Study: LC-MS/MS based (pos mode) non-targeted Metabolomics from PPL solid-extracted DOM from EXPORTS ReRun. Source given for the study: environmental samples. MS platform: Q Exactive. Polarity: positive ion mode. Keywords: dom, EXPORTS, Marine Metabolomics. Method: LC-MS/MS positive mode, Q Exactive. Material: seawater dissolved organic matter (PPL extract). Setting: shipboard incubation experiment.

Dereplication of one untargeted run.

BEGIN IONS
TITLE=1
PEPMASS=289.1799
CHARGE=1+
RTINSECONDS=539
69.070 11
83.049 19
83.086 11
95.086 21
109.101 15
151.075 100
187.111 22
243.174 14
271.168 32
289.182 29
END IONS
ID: Ion formula C18H25O3+; adduct and structure open. Confidence 0.97.
Structure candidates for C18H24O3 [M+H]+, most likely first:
  CC(C=CC1(O)C(C)=C(C2CC2)C(=O)CC1(C)C)=CC=O: 19%
  CC1=CC2(O)CCC3C(C)(C)C(=O)CCC3(C)C2=CC1=O: 7%
  CC1=CC2(O)C(=CC1=O)C13CCCC(C)(C)C1CC2OC3: 4%
  not listed: 70%

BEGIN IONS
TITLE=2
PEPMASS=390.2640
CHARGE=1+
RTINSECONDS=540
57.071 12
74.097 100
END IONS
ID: Ion formula C23H36NO4+; adduct and structure open. Confidence 0.92.

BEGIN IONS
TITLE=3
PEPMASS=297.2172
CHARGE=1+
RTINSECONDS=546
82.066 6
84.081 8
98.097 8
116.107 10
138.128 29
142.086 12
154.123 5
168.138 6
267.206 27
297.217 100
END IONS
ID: Ion formula C16H29N2O3+; adduct and structure open. Confidence 0.95.

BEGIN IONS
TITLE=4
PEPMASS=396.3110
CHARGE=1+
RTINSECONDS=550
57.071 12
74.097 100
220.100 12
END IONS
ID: Ion formula C23H42NO4+; adduct and structure open. Confidence 0.94.

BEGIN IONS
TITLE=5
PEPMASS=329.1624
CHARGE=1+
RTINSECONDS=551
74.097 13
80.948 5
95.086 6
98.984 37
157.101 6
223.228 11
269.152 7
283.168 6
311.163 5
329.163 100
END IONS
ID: Ion formula C20H22N2NaO+; adduct and structure open. Another ion of the same compound would help confirm this. Confidence 0.96.

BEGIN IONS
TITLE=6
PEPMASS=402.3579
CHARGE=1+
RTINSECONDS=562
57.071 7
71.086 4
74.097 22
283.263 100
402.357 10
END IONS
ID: Ion formula C23H48NO4+; adduct and structure open. Confidence 0.99.
Structure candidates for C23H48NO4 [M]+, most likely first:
  2-hexadecanoyloxyethyl-bis(2-hydroxyethyl)-methylazanium, CCCCCCCCCCCCCCCC(=O)OCC[N+](C)(CCO)CCO: 37%
  not listed: 63%

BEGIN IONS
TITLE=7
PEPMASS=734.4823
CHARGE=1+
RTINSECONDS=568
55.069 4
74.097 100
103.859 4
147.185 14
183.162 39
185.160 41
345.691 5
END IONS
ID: No annotation.

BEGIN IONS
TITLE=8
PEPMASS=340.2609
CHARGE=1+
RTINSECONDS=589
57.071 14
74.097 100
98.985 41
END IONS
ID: Unknown.

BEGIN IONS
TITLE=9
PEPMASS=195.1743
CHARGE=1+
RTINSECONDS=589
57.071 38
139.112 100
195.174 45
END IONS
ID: C13H23O+; most likely C13H22O as [M+H]+. No structure assigned. Confidence 0.91.

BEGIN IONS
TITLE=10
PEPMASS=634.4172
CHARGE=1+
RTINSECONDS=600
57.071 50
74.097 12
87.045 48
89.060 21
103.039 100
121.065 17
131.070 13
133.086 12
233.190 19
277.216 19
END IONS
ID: C32H60NO11+; most likely C32H56O11 as [M+NH4]+. No structure assigned. Likely class: Benzene and substituted derivatives. Confidence 0.98.
Structure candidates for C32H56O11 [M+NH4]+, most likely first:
  CC(C)(C)CC(C)(C)c1ccc(OCCOCCOCCOCCOCCOCCOCCOCCOCC(=O)O)cc1 (in silico): 9%
  CCCCCCCCc1ccccc1OCCOCCOCCOCCOCCOCCOCCOCCOCC(=O)O: 6%
  CCCCCCCCc1ccc(OCCOCCOCCOCCOCCOCCOCCOCCOCC(=O)O)cc1: 3%
  not listed: 82%

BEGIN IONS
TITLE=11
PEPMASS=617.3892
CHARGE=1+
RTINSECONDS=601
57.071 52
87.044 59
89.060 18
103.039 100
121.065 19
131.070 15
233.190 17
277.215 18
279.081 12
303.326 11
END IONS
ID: Ion formula C32H57O11+; adduct and structure open. Likely class: Benzene and substituted derivatives. Confidence 0.99.

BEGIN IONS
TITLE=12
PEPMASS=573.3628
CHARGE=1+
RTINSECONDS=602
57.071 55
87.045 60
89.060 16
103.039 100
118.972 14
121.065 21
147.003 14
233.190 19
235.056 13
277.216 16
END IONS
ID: C30H53O10+; most likely C30H52O10 as [M+H]+. No structure assigned. Confidence 0.97.
Structure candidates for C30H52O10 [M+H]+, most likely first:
  CCCCCCCCc1ccc(OCCOCCOCCOCCOCCOCCOCCOCC(=O)O)cc1: 29%
  CC(C)(C)CC(C)(C)c1ccc(OCCOCCOCCOCCOCCOCCOCCOCC(=O)O)cc1 (in silico): 12%
  not listed: 59%

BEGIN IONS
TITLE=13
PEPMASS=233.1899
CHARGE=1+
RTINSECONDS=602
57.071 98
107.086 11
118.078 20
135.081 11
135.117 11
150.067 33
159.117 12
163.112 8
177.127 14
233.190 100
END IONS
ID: Ion formula C16H25O+; adduct and structure open. Confidence 1.00.

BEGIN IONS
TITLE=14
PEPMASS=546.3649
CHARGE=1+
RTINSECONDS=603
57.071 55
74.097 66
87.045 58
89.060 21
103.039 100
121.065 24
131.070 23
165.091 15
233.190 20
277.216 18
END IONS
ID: Ion formula C28H52NO9+; adduct and structure open. Confidence 1.00.

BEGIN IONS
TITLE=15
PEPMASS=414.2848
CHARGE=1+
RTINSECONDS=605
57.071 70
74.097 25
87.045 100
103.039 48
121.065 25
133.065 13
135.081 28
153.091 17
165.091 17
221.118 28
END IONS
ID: Ion formula C22H40NO6+; adduct and structure open. Confidence 0.99.

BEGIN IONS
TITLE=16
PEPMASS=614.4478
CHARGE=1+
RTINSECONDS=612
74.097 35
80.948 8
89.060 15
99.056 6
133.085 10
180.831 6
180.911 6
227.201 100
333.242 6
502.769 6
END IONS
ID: Ion formula C30H64NO11+; adduct and structure open. Likely class: Fatty Acyls. Confidence 1.00.

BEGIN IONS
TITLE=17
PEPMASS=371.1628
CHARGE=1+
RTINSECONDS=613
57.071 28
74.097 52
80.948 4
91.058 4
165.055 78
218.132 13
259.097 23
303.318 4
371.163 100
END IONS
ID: Not annotated.

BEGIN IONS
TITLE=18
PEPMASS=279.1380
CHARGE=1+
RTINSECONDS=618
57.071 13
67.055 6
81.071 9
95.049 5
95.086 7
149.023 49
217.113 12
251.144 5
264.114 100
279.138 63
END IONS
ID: Ion formula C19H19O2+; adduct and structure open. Confidence 1.00.

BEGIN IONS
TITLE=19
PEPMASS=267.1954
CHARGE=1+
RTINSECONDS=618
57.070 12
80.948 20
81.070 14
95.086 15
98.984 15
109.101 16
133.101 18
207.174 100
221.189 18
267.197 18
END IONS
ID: Ion formula C16H27O3+; adduct and structure open. Confidence 0.97.
Structure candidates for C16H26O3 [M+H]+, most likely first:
  CC(=O)OCC(C)C1CCC2(C)C(=O)CCCC12C: 6%
  CC(=O)OC(C)(C)C1CCC2(C)CCCC(=O)C2C1: 4%
  not listed: 90%

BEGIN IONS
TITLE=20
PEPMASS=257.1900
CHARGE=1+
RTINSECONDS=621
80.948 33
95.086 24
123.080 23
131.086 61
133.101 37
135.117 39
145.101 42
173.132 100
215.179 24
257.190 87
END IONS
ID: Ion formula C18H25O+; adduct and structure open. Confidence 1.00.

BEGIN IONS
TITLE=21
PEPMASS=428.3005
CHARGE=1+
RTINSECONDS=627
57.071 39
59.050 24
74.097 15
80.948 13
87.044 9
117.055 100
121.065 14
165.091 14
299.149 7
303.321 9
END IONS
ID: C23H42NO6+; most likely C23H38O6 as [M+NH4]+. No structure assigned. Likely class: Benzene and substituted derivatives. Confidence 0.97.
Structure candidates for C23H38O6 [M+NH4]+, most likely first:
  COC(=O)COCCOCCOCCOc1ccc(C(C)(C)CC(C)(C)C)cc1 (in silico): 17%
  not listed: 83%

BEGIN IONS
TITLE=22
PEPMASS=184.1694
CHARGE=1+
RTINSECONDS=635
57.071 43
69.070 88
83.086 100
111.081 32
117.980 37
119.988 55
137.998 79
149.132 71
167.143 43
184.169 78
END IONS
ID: Ion formula C11H22NO+; adduct and structure open. Confidence 0.99.
Structure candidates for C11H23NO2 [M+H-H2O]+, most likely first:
  3-hydroxyundecanamide, CCCCCCCCC(O)CC(N)=O: 23%
  not listed: 77%

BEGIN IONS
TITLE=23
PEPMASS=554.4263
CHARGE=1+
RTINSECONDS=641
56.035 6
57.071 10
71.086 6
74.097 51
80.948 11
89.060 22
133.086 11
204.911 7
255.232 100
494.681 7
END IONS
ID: Ion formula C28H60NO9+; adduct and structure open. Confidence 0.98.

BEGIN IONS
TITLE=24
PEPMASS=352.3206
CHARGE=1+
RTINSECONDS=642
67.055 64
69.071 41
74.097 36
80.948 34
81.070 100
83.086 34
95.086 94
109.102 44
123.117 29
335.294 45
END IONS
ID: Ion formula C22H42NO2+; adduct and structure open. Likely class: Fatty Acyls. Confidence 1.00.

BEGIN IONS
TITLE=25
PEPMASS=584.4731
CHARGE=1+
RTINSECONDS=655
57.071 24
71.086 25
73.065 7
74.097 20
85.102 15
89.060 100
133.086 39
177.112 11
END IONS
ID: Ion formula C30H66NO9+; adduct and structure open. Likely class: Organooxygen compounds. Confidence 1.00.

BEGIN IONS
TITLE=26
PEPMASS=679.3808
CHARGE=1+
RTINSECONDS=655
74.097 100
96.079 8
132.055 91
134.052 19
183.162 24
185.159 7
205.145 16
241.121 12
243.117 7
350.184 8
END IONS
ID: No annotation.

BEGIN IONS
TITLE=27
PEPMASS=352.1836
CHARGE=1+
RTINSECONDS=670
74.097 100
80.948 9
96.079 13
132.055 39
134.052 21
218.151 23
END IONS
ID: No annotation.

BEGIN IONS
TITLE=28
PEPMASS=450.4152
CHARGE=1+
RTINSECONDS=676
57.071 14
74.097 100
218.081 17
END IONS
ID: No annotation.

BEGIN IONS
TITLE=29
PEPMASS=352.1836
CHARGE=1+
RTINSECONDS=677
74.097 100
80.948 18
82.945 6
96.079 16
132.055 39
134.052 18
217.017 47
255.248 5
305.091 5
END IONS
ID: No confident match or formula.

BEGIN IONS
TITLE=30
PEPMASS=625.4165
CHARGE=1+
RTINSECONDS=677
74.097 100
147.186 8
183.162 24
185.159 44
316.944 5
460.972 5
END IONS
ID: Unknown.

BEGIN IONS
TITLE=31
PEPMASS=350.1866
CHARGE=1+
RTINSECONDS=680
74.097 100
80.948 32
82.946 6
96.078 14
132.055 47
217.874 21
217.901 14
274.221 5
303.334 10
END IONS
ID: Unknown.

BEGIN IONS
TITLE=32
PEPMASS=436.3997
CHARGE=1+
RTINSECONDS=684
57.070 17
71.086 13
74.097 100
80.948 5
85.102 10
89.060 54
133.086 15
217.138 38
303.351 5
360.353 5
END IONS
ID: Ion formula C24H54NO5+; adduct and structure open. Likely class: Organooxygen compounds. Confidence 0.99.

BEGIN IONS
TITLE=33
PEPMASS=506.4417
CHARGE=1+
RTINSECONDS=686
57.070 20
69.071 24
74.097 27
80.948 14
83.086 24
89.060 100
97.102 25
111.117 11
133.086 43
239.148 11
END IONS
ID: Ion formula C28H60NO6+; adduct and structure open. Likely class: Organooxygen compounds. Confidence 1.00.

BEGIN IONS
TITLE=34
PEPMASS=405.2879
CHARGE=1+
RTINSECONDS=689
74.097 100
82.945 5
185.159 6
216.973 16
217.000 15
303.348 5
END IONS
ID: Not annotated.

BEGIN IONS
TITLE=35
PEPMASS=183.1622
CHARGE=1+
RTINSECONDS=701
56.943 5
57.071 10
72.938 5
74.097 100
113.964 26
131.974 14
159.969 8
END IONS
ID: Unassigned.

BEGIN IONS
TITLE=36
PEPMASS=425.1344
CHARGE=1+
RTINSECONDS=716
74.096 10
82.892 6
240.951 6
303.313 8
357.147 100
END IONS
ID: Unknown.

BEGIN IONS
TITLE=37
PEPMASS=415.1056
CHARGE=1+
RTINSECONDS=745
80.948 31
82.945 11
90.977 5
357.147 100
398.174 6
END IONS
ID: Unknown.

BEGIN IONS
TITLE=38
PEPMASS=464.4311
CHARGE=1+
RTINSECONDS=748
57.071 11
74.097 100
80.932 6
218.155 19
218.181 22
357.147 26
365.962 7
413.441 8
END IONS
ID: Unknown.
